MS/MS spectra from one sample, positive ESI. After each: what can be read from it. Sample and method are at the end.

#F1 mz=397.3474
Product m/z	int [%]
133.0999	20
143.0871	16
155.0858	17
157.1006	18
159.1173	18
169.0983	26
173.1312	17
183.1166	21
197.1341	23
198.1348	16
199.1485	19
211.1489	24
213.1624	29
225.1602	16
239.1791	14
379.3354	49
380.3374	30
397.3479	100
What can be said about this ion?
Ion formula C28H45O+; adduct and structure open. tR 625 s.
Fragment ions: m/z 133.0999 C10H13+; m/z 143.0871 C11H11+; m/z 155.0858 C12H11+; m/z 157.1006 C12H13+; m/z 159.1173 C12H15+; m/z 173.1312 C13H17+; m/z 183.1166 C14H15+; m/z 197.1341 C15H17+; m/z 199.1485 C15H19+; m/z 211.1489 C16H19+; m/z 213.1624 C16H21+; m/z 239.1791 C18H23+; m/z 379.3354 C28H43+; m/z 397.3479 C28H45O+ precursor
Possible structures (probability): Ergosterol, CC(C)C(C)C=CC(C)C1CCC2C3=CC=C4CC(O)CCC4(C)C3CCC21C as [M+H]+, p=0.30; CC(C)C(C)C=CC(C)C1CCC2C3=CC=C4CCCC(O)C4(C)C3CCC21C as [M+H]+, p=0.03; CC(C)C(C)CCC(C)C1CCC2C3=CCC4CC(=O)CCC4(C)C3CC(O)C21C as [M+H-H2O]+ (in silico), p=0.03; something else, p=0.64

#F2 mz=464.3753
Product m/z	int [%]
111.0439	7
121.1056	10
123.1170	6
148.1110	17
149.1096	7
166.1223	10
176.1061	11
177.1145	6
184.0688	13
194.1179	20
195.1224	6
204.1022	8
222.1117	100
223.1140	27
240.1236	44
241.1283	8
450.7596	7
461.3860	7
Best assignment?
Ion formula C28H50NO4+; adduct and structure open. Class: Fatty Acyls. tR 634 s.
Fragment ions: m/z 111.0439 C6H7O2+; m/z 123.1170 C9H15+; m/z 148.1110 C10H14N+; m/z 166.1223 C10H16NO+; m/z 176.1061 C11H14NO+; m/z 194.1179 C11H16NO2+; m/z 204.1022 C12H14NO2+; m/z 222.1117 C12H16NO3+; m/z 240.1236 C12H18NO4+

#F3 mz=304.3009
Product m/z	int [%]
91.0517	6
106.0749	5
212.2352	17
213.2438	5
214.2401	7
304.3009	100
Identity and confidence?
Ion formula C21H38N+; adduct and structure open. Class: Benzene and substituted derivatives. tR 666 s.
Fragment ions: m/z 212.2352 C14H30N+; m/z 304.3009 C21H38N+ precursor

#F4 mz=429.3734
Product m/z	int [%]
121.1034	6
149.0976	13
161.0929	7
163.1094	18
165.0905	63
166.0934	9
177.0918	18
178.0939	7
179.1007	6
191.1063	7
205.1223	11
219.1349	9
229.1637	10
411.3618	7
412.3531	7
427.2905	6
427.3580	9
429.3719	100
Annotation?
Ion formula C29H49O2+; adduct and structure open. tR 684 s.
Fragment ions: m/z 149.0976 C10H13O+; m/z 165.0905 C10H13O2+; m/z 177.0918 C11H13O2+; m/z 191.1063 C12H15O2+; m/z 205.1223 C13H17O2+; m/z 411.3618 C29H47O+; m/z 429.3719 C29H49O2+ precursor

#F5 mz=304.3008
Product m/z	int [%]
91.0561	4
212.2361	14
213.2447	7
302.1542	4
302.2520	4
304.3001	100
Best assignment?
Ion formula C21H38N+; adduct and structure open. Class: Benzene and substituted derivatives. tR 728 s.
Fragment ions: m/z 91.0561 C7H7+; m/z 212.2361 C14H30N+; m/z 304.3001 C21H38N+ precursor

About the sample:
Organism or sample type: Cyanobacteria
MS platform: maXis
Preparation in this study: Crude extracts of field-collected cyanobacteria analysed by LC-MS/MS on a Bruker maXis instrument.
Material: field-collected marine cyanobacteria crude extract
Method: maXis LC-MS/MS
Title: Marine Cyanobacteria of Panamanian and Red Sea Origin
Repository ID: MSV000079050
